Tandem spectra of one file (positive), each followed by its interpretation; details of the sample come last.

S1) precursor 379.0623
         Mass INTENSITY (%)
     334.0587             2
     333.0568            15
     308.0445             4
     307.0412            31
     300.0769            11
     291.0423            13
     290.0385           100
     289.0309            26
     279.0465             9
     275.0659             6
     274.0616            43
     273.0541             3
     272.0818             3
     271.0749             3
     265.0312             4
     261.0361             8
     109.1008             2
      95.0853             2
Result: Tentative composition C21H15O5S+. RT 286 s.
Fragment ions: 261.0361: C17H9OS+ | 274.0616: C18H10O3+• | 279.0465: C17H11O2S+ | 290.0385: C18H10O2S+• | 300.0769: C20H12O3+• | 307.0412: C18H11O3S+ (C3H4O2 lost) | 333.0568: C20H13O3S+ (CH2O2 lost)

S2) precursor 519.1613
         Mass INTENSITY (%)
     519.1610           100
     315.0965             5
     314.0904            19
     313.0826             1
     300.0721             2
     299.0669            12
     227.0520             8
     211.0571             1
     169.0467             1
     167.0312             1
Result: Ion C27H28NaO9+, likely [M+Na]+ of C27H28O9; structure open. Likely class: Benzene and substituted derivatives. RT 270 s.
Fragment ions: 169.0467: C6H10NaO4+ | 211.0571: C8H12NaO5+ | 227.0520: C8H12NaO6+ | 299.0669: C18H12NaO3+ | 314.0904: C19H15NaO3+• | 519.1610: C27H28NaO9+ (precursor)

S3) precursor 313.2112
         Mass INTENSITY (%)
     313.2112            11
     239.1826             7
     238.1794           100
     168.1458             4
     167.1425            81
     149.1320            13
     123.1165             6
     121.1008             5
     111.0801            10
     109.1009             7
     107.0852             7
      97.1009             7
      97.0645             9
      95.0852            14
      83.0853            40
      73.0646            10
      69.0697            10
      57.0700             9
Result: The ion is C16H29N2O4+. Likely class: Carboxylic acids and derivatives. RT 291 s.
Fragment ions: 57.0700: C4H9+ | 69.0697: C5H9+ | 73.0646: C4H9O+ | 83.0853: C6H11+ | 95.0852: C7H11+ | 97.0645: C6H9O+ | 97.1009: C7H13+ | 107.0852: C8H11+ | 109.1009: C8H13+ | 111.0801: C7H11O+ | 149.1320: C11H17+ | 167.1425: C11H19O+ | 238.1794: C14H24NO2+ (C2H5NO2 lost) | 313.2112: C16H29N2O4+ (precursor)

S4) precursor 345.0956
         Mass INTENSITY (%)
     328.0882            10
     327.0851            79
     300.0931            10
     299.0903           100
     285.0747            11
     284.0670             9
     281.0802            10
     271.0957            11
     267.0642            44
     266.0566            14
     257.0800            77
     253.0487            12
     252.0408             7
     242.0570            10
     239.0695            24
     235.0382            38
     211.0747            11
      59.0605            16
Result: Ion C18H17O7+, likely [M+H]+ of C18H16O7; structure open. RT 239 s.
Fragment ions: 211.0747: C14H11O2+ | 239.0695: C15H11O3+ | 253.0487: C15H9O4+ (C3H8O3 lost) | 257.0800: C15H13O4+ (C3H4O3 lost) | 266.0566: C16H10O4+• | 267.0642: C16H11O4+ (C2H6O3 lost) | 271.0957: C16H15O4+ (C2H2O3 lost) | 281.0802: C17H13O4+ (CH2O2 + H2O lost) | 285.0747: C16H13O5+ (C2H4O2 lost) | 299.0903: C17H15O5+ (CH2O2 lost) | 327.0851: C18H15O6+ (H2O lost)
Structure candidates for C18H16O7 [M+H]+, most likely first: COc1cc(C=O)cc(-c2cc(C=CC(=O)O)cc(OC)c2O)c1O, p=23% | COC(=O)C(=Cc1ccc(O)c(O)c1)c1c(C=O)ccc(OC)c1O, p=3% | something else, p=74%

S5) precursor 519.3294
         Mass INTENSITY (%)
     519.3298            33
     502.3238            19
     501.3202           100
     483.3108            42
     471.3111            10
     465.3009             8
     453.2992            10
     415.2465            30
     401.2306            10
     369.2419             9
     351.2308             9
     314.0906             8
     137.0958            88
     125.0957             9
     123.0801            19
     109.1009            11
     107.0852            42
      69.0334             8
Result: The ion is C30H47O7+. RT 276 s.
Fragment ions: 69.0334: C4H5O+ | 107.0852: C8H11+ | 109.1009: C8H13+ | 123.0801: C8H11O+ | 125.0957: C8H13O+ | 137.0958: C9H13O+ | 369.2419: C24H33O3+ | 401.2306: C24H33O5+ | 415.2465: C25H35O5+ | 453.2992: C29H41O4+ (CH6O3 lost) | 483.3108: C30H43O5+ (2 H2O lost) | 501.3202: C30H45O6+ (H2O lost) | 519.3298: C30H47O7+ (precursor)

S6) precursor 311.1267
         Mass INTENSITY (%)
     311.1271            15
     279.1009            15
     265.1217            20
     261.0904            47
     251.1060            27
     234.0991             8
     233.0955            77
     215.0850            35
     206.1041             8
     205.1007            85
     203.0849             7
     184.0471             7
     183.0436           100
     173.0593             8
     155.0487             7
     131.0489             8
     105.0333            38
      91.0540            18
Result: The ion is C19H19O4+. RT 248 s.
Fragment ions: 91.0540: C7H7+ | 105.0333: C7H5O+ | 131.0489: C9H7O+ | 155.0487: C11H7O+ | 173.0593: C11H9O2+ | 183.0436: C12H7O2+ | 203.0849: C16H11+ | 205.1007: C16H13+ | 215.0850: C17H11+ (C2H8O4 lost) | 233.0955: C17H13O+ (C2H6O3 lost) | 251.1060: C17H15O2+ (C2H4O2 lost) | 261.0904: C18H13O2+ (CH6O2 lost) | 265.1217: C18H17O2+ (CH2O2 lost) | 279.1009: C18H15O3+ (CH4O lost) | 311.1271: C19H19O4+ (precursor)

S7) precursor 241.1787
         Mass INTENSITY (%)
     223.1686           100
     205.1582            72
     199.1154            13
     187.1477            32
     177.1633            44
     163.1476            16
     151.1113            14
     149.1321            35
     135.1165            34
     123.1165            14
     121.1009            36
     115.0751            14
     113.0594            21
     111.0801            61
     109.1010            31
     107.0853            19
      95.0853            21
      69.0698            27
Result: Ion C14H25O3+, likely [M+H]+ of C14H24O3; structure open. RT 241 s.
Fragment ions: 69.0698: C5H9+ | 95.0853: C7H11+ | 107.0853: C8H11+ | 109.1010: C8H13+ | 111.0801: C7H11O+ | 113.0594: C6H9O2+ | 115.0751: C6H11O2+ | 135.1165: C10H15+ | 149.1321: C11H17+ (C3H8O3 lost) | 151.1113: C10H15O+ (C4H10O2 lost) | 163.1476: C12H19+ (C2H6O3 lost) | 177.1633: C13H21+ (CH2O2 + H2O lost) | 187.1477: C14H19+ (3 H2O lost) | 205.1582: C14H21O+ (2 H2O lost) | 223.1686: C14H23O2+ (H2O lost)

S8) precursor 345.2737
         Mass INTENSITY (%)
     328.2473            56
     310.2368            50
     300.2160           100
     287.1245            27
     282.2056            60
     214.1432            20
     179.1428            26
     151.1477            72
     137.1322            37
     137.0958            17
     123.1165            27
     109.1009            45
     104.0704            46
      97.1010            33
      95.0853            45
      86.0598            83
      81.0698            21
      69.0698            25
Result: Tentative composition C18H37N2O4+. RT 260 s.
Fragment ions: 69.0698: C5H9+ | 81.0698: C6H9+ | 86.0598: C4H8NO+ | 95.0853: C7H11+ | 97.1010: C7H13+ | 104.0704: C4H10NO2+ | 109.1009: C8H13+ | 137.0958: C9H13O+ | 137.1322: C10H17+ | 151.1477: C11H19+ | 179.1428: C12H19O+ | 214.1432: C11H20NO3+ | 282.2056: C16H28NO3+ (C2H9NO lost) | 300.2160: C16H30NO4+ (C2H7N lost) | 310.2368: C18H32NO3+ (H2O + NH3 lost) | 328.2473: C18H34NO4+ (NH3 lost)

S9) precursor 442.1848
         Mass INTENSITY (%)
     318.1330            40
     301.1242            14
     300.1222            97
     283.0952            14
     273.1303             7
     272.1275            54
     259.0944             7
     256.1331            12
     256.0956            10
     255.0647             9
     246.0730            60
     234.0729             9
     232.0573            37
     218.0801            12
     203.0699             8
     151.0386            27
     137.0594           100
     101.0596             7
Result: Tentative composition C24H28NO7+. RT 230 s.
Fragment ions: 101.0596: C5H9O2+ | 137.0594: C8H9O2+ | 151.0386: C8H7O3+ | 203.0699: C12H11O3+ | 218.0801: C12H12NO3+ | 232.0573: C9H12O7+• | 246.0730: C10H14O7+• | 255.0647: C15H11O4+ | 256.0956: C15H14NO3+ | 256.1331: C16H18NO2+ | 272.1275: C16H18NO3+ | 283.0952: C17H15O4+ | 300.1222: C17H18NO4+ | 318.1330: C17H20NO5+

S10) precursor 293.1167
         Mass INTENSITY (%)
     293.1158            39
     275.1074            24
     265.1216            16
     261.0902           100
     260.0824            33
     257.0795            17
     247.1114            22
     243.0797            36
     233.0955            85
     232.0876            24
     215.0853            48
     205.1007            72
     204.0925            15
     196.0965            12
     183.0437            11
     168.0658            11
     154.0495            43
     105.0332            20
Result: The ion is C19H17O3+. RT 263 s.
Fragment ions: 105.0332: C7H5O+ | 183.0437: C12H7O2+ | 204.0925: C16H12+• | 205.1007: C16H13+ (C3H4O3 lost) | 215.0853: C17H11+ (C2H6O3 lost) | 232.0876: C17H12O+• | 233.0955: C17H13O+ (C2H4O2 lost) | 243.0797: C18H11O+ (CH6O2 lost) | 247.1114: C18H15O+ (CH2O2 lost) | 260.0824: C18H12O2+• | 261.0902: C18H13O2+ (CH4O lost) | 265.1216: C18H17O2+ (CO lost) | 293.1158: C19H17O3+ (precursor)

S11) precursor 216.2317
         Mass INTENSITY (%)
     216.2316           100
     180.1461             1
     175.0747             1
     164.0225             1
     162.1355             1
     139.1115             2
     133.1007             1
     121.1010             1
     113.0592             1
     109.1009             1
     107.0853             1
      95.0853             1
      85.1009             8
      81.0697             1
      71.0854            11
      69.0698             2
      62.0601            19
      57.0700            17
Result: Ion C13H30NO+, likely [M+H]+ of C13H29NO; structure open. RT 273 s.
Fragment ions: 57.0700: C4H9+ | 62.0601: C2H8NO+ | 69.0698: C5H9+ | 71.0854: C5H11+ | 81.0697: C6H9+ | 85.1009: C6H13+ | 95.0853: C7H11+ | 109.1009: C8H13+ | 216.2316: C13H30NO+ (precursor)
Structure candidates for C13H29NO [M+H]+, most likely first: 2-(undecan-2-ylamino)ethanol, CCCCCCCCCC(C)NCCO, p=27% | something else, p=73%

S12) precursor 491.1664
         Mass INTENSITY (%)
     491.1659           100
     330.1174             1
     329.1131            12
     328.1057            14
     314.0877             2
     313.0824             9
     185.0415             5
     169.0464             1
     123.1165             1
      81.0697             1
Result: Ion C26H28NaO8+, likely [M+Na]+ of C26H28O8; structure open. RT 293 s.
Fragment ions: 169.0464: C6H10NaO4+ | 185.0415: C6H10NaO5+ | 313.0824: C19H14NaO3+ | 328.1057: C20H17NaO3+• | 329.1131: C20H18NaO3+ | 491.1659: C26H28NaO8+ (precursor)
Structure candidates for C26H28O8 [M+Na]+, most likely first: Cucurbitarin C, COc1cc(-c2ccccc2)c(OC2OC(CO)C(O)C(O)C2O)c(OC)c1-c1ccccc1, p=21% | something else, p=79%

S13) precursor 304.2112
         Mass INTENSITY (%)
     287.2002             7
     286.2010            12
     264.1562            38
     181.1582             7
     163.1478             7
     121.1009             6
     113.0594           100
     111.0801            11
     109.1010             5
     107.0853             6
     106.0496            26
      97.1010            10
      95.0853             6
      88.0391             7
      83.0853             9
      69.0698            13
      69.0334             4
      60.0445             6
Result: The ion is C15H30NO5+. RT 284 s.
Fragment ions: 69.0334: C4H5O+ | 69.0698: C5H9+ | 83.0853: C6H11+ | 95.0853: C7H11+ | 97.1010: C7H13+ | 107.0853: C8H11+ | 109.1010: C8H13+ | 111.0801: C7H11O+ | 113.0594: C6H9O2+ | 163.1478: C12H19+ | 181.1582: C12H21O+ | 286.2010: C15H28NO4+ (H2O lost)

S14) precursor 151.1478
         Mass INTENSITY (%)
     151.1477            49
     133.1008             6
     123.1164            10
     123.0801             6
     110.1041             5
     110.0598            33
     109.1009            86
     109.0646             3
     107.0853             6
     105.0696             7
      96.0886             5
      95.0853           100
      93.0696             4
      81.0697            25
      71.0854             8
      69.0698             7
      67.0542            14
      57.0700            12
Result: The ion is C11H19+. RT 260 s.
Fragment ions: 57.0700: C4H9+ (C7H10 lost) | 67.0542: C5H7+ (C6H12 lost) | 69.0698: C5H9+ (C6H10 lost) | 71.0854: C5H11+ (C6H8 lost) | 81.0697: C6H9+ (C5H10 lost) | 93.0696: C7H9+ (C4H10 lost) | 95.0853: C7H11+ (C4H8 lost) | 107.0853: C8H11+ (C3H8 lost) | 109.1009: C8H13+ (C3H6 lost) | 151.1477: C11H19+ (precursor)

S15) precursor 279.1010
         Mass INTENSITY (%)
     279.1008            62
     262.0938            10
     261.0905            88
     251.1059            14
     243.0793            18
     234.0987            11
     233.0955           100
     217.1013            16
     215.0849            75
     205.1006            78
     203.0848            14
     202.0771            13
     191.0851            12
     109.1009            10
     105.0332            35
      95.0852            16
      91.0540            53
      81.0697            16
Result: The ion is C18H15O3+. RT 266 s.
Fragment ions: 81.0697: C6H9+ | 91.0540: C7H7+ | 105.0332: C7H5O+ | 191.0851: C15H11+ (C3H4O3 lost) | 202.0771: C16H10+• | 203.0848: C16H11+ (C2H4O3 lost) | 205.1006: C16H13+ (C2H2O3 lost) | 215.0849: C17H11+ (CH2O2 + H2O lost) | 217.1013: C17H13+ (CH2O3 lost) | 233.0955: C17H13O+ (CH2O2 lost) | 243.0793: C18H11O+ (2 H2O lost) | 251.1059: C17H15O2+ (CO lost) | 261.0905: C18H13O2+ (H2O lost) | 279.1008: C18H15O3+ (precursor)

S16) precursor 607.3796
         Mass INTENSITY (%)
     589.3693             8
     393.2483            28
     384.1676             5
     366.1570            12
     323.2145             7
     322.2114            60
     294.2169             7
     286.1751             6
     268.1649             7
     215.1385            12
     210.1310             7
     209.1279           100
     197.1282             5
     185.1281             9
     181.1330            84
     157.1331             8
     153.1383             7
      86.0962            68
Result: Tentative composition C30H51N6O7+. RT 281 s.
Fragment ions: 86.0962: C5H12N+ | 153.1383: C9H17N2+ | 157.1331: C8H17N2O+ | 181.1330: C10H17N2O+ | 185.1281: C9H17N2O2+ | 197.1282: C10H17N2O2+ | 209.1279: C11H17N2O2+ | 215.1385: C10H19N2O3+ | 268.1649: C13H22N3O3+ | 286.1751: C13H24N3O4+ | 294.2169: C16H28N3O2+ | 322.2114: C17H28N3O3+ | 393.2483: C20H33N4O4+ | 589.3693: C30H49N6O6+ (H2O lost)
Structure candidates for C30H50N6O7 [M+H]+, most likely first: fusahexin, CC(C)CC1NC(=O)C(C)NC(=O)C(CC(C)C)NC(=O)C(CC(C)C)NC(=O)C2CCC3OC(C)C(NC1=O)C(=O)N32, p=10% | CCC(C)C1NC(=O)C2CC=CN2C(=O)C(C(C)O)NC(=O)C(CC(C)C)NC(=O)C(C)NC(=O)C(CC(C)C)NC1=O (in silico), p=7% | something else, p=83%

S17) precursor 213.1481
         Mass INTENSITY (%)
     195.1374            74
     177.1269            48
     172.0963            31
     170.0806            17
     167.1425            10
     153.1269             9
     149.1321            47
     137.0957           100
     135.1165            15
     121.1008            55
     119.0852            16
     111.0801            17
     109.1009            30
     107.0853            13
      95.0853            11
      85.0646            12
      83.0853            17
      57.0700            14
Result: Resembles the [M+H]+ spectrum of 2-((1S)-1-Hydroxypentyl)-4-methoxy-2,3-dihydropyran-6-one (CCCCC(O)C1CC(OC)=CC(=O)O1, m/z 215.1278); the precursor differs by +CH2 -O. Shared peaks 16, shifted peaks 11. Ion C12H21O3+, neutral C12H20O3. The formula is firmer than the structure. RT 274 s.
Fragment ions: 57.0700: C4H9+ | 83.0853: C6H11+ | 85.0646: C5H9O+ | 95.0853: C7H11+ | 107.0853: C8H11+ | 109.1009: C8H13+ | 111.0801: C7H11O+ | 119.0852: C9H11+ (C3H10O3 lost) | 135.1165: C10H15+ (C2H6O3 lost) | 137.0957: C9H13O+ (C3H8O2 lost) | 149.1321: C11H17+ (CH2O2 + H2O lost) | 153.1269: C10H17O+ (C2H4O2 lost) | 167.1425: C11H19O+ (CH2O2 lost) | 177.1269: C12H17O+ (2 H2O lost) | 195.1374: C12H19O2+ (H2O lost)

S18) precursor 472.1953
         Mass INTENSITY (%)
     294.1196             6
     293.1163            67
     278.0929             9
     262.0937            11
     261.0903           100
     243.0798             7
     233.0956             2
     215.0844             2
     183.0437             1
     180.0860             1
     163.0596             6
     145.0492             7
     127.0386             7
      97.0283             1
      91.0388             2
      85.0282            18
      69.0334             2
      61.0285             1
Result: Ion C25H30NO8+, likely [M+NH4]+ of C25H26O8; structure open. Likely class: Benzene and substituted derivatives. RT 245 s.
Fragment ions: 85.0282: C4H5O2+ | 127.0386: C6H7O3+ | 145.0492: C6H9O4+ | 163.0596: C6H11O5+ | 243.0798: C18H11O+ | 261.0903: C18H13O2+ | 293.1163: C19H17O3+
Structure candidates for C25H26O8 [M+NH4]+, most likely first: Methyl-terfestatin A, COc1c(OC2OC(CO)C(O)C(O)C2O)c(-c2ccccc2)cc(O)c1-c1ccccc1, p=10% | COc1c(-c2ccccc2)cc(OC2OC(CO)C(O)C(O)C2O)c(-c2ccccc2)c1O (in silico), p=3% | something else, p=87%

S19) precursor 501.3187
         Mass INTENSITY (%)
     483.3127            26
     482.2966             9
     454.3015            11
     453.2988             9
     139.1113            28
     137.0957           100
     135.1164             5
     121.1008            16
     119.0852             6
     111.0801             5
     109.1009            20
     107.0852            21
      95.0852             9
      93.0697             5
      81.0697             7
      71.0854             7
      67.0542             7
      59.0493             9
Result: The ion is C30H45O6+. RT 292 s.
Fragment ions: 59.0493: C3H7O+ | 67.0542: C5H7+ | 71.0854: C5H11+ | 81.0697: C6H9+ | 93.0697: C7H9+ | 95.0852: C7H11+ | 107.0852: C8H11+ | 109.1009: C8H13+ | 111.0801: C7H11O+ | 119.0852: C9H11+ | 135.1164: C10H15+ | 137.0957: C9H13O+ | 139.1113: C9H15O+ | 453.2988: C29H41O4+ (CH4O2 lost)

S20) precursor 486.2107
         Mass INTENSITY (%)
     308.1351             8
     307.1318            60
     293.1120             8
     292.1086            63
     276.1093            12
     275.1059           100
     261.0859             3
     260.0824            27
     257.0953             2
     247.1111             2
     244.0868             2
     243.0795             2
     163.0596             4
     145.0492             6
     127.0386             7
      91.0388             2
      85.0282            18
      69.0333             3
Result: Ion C26H32NO8+, likely [M+NH4]+ of C26H28O8; structure open. Likely class: Benzene and substituted derivatives. RT 292 s.
Fragment ions: 85.0282: C4H5O2+ | 127.0386: C6H7O3+ | 145.0492: C6H9O4+ | 260.0824: C18H12O2+• | 275.1059: C19H15O2+ | 292.1086: C19H16O3+• | 307.1318: C20H19O3+
Structure candidates for C26H28O8 [M+NH4]+, most likely first: Cucurbitarin C, COc1cc(-c2ccccc2)c(OC2OC(CO)C(O)C(O)C2O)c(OC)c1-c1ccccc1, p=14% | something else, p=86%

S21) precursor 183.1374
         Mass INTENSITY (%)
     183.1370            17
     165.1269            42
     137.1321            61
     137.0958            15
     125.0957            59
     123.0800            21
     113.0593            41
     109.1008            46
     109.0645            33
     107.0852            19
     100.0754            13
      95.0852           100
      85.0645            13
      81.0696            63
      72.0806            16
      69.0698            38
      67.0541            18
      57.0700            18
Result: The ion is C11H19O2+. RT 239 s.
Fragment ions: 57.0700: C4H9+ | 67.0541: C5H7+ | 69.0698: C5H9+ | 81.0696: C6H9+ | 85.0645: C5H9O+ (C6H10O lost) | 95.0852: C7H11+ (C4H8O2 lost) | 107.0852: C8H11+ (C3H8O2 lost) | 109.0645: C7H9O+ (C4H10O lost) | 109.1008: C8H13+ (C3H6O2 lost) | 113.0593: C6H9O2+ (C5H10 lost) | 123.0800: C8H11O+ (C3H8O lost) | 125.0957: C8H13O+ (C3H6O lost) | 137.0958: C9H13O+ (C2H6O lost) | 137.1321: C10H17+ (CH2O2 lost) | 165.1269: C11H17O+ (H2O lost) | 183.1370: C11H19O2+ (precursor)

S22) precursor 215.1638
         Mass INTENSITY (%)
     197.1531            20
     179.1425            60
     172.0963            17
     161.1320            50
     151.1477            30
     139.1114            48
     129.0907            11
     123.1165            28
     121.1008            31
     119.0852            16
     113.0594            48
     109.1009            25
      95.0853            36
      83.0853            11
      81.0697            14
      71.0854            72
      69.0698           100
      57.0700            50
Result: Ion C12H23O3+, likely [M+H]+ of C12H22O3; structure open. RT 267 s.
Fragment ions: 57.0700: C4H9+ | 69.0698: C5H9+ | 71.0854: C5H11+ | 81.0697: C6H9+ | 83.0853: C6H11+ | 95.0853: C7H11+ | 109.1009: C8H13+ | 113.0594: C6H9O2+ | 119.0852: C9H11+ (C3H12O3 lost) | 129.0907: C7H13O2+ (C5H10O lost) | 139.1114: C9H15O+ (C3H8O2 lost) | 151.1477: C11H19+ (CH2O2 + H2O lost) | 161.1320: C12H17+ (3 H2O lost) | 179.1425: C12H19O+ (2 H2O lost) | 197.1531: C12H21O2+ (H2O lost)

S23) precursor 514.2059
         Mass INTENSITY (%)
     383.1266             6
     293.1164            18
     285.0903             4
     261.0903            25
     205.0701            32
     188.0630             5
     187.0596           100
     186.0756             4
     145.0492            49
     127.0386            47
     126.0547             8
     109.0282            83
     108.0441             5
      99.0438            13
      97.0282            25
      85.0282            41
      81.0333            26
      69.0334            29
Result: Ion C27H32NO9+, likely [M+NH4]+ of C27H28O9; structure open. Likely class: Benzene and substituted derivatives. RT 270 s.
Fragment ions: 69.0334: C4H5O+ | 81.0333: C5H5O+ | 85.0282: C4H5O2+ | 97.0282: C5H5O2+ | 99.0438: C5H7O2+ | 109.0282: C6H5O2+ | 127.0386: C6H7O3+ | 145.0492: C6H9O4+ | 186.0756: C8H12NO4+ | 187.0596: C8H11O5+ | 205.0701: C8H13O6+ | 261.0903: C18H13O2+ | 293.1164: C19H17O3+ | 383.1266: C25H19O4+

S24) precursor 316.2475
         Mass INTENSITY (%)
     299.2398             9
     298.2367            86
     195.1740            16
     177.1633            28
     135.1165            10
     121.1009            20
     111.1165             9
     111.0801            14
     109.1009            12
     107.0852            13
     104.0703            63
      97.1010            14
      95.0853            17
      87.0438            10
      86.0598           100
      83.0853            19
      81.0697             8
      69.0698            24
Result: The ion is C17H34NO4+. RT 266 s.
Fragment ions: 69.0698: C5H9+ | 81.0697: C6H9+ | 83.0853: C6H11+ | 86.0598: C4H8NO+ | 87.0438: C4H7O2+ | 95.0853: C7H11+ | 97.1010: C7H13+ | 104.0703: C4H10NO2+ | 107.0852: C8H11+ | 109.1009: C8H13+ | 111.0801: C7H11O+ | 111.1165: C8H15+ | 135.1165: C10H15+ | 195.1740: C13H23O+ | 298.2367: C17H32NO3+ (H2O lost)

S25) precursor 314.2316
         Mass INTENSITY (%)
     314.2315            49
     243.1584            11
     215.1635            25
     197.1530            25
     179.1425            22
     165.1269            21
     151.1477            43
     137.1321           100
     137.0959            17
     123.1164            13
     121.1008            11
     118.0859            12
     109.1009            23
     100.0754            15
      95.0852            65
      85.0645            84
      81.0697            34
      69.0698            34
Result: The ion is C17H32NO4+. RT 283 s.
Fragment ions: 69.0698: C5H9+ | 81.0697: C6H9+ | 85.0645: C5H9O+ | 95.0852: C7H11+ | 100.0754: C5H10NO+ | 109.1009: C8H13+ | 118.0859: C5H12NO2+ | 137.0959: C9H13O+ | 137.1321: C10H17+ | 151.1477: C11H19+ | 165.1269: C11H17O+ | 179.1425: C12H19O+ | 197.1530: C12H21O2+ | 215.1635: C12H23O3+ (C5H9NO lost) | 243.1584: C13H23O4+ (C4H9N lost) | 314.2315: C17H32NO4+ (precursor)

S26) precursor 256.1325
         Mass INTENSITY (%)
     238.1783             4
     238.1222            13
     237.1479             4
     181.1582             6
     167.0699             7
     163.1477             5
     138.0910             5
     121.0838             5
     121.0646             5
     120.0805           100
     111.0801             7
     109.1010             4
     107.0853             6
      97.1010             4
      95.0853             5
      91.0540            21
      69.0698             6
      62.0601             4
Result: Ion C16H18NO2+, likely [M+H]+ of C16H17NO2; structure open. Likely class: Benzene and substituted derivatives. RT 249 s.
Fragment ions: 62.0601: C2H8NO+ | 69.0698: C5H9+ | 91.0540: C7H7+ | 95.0853: C7H11+ | 97.1010: C7H13+ | 107.0853: C8H11+ | 109.1010: C8H13+ | 111.0801: C7H11O+ | 120.0805: C8H10N+ | 121.0646: C8H9O+ | 138.0910: C8H12NO+ | 238.1222: C16H16NO+ (H2O lost)

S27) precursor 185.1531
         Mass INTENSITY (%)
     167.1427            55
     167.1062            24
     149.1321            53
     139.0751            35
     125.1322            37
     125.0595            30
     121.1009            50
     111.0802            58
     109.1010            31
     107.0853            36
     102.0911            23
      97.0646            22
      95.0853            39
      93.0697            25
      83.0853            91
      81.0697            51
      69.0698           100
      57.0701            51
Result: Ion C11H21O2+, likely [M+H]+ of C11H20O2; structure open. RT 257 s.
Fragment ions: 57.0701: C4H9+ | 69.0698: C5H9+ | 81.0697: C6H9+ | 83.0853: C6H11+ | 93.0697: C7H9+ (C4H12O2 lost) | 95.0853: C7H11+ (C4H10O2 lost) | 97.0646: C6H9O+ (C5H12O lost) | 107.0853: C8H11+ (C3H10O2 lost) | 109.1010: C8H13+ (C3H8O2 lost) | 111.0802: C7H11O+ (C4H10O lost) | 125.1322: C9H17+ (C2H4O2 lost) | 149.1321: C11H17+ (2 H2O lost) | 167.1427: C11H19O+ (H2O lost)

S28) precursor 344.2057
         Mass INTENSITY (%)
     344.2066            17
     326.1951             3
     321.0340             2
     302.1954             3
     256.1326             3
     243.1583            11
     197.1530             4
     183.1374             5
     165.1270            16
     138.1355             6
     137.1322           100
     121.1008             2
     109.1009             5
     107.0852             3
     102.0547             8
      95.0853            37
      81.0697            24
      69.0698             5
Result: The ion is C17H30NO6+. Likely class: Carboxylic acids and derivatives. RT 269 s.
Fragment ions: 69.0698: C5H9+ | 81.0697: C6H9+ | 95.0853: C7H11+ | 102.0547: C4H8NO2+ | 109.1009: C8H13+ | 137.1322: C10H17+ | 165.1270: C11H17O+ | 183.1374: C11H19O2+ | 243.1583: C13H23O4+ | 344.2066: C17H30NO6+ (precursor)

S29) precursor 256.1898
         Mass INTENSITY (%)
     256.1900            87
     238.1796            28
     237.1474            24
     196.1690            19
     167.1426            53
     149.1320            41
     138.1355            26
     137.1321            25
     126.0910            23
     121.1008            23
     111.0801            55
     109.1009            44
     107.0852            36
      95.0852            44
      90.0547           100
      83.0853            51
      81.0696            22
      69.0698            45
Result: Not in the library, but it fragments like FA 11:1 amide of glycine offset by +14.0157 = +CH2. (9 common, 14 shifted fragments) Ion C14H26NO3+, neutral C14H25NO3. The scaffold is a hypothesis. RT 293 s.
Fragment ions: 69.0698: C5H9+ | 81.0696: C6H9+ | 83.0853: C6H11+ | 90.0547: C3H8NO2+ | 95.0852: C7H11+ | 107.0852: C8H11+ | 109.1009: C8H13+ | 111.0801: C7H11O+ | 126.0910: C7H12NO+ | 137.1321: C10H17+ | 149.1320: C11H17+ | 167.1426: C11H19O+ (C3H7NO2 lost) | 196.1690: C12H22NO+ (C2H4O2 lost) | 256.1900: C14H26NO3+ (precursor)

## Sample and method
Sample origin: Alternaria
Mass spectrometer: Q Exactive
Material: fungal culture extract
Method: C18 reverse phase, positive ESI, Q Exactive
Time: 3 weeks
Extract: ethyl acetate
Project: Chemical and Genetic Fungal Diversity
Tags: LCMS, ALTERNARIA
Accession: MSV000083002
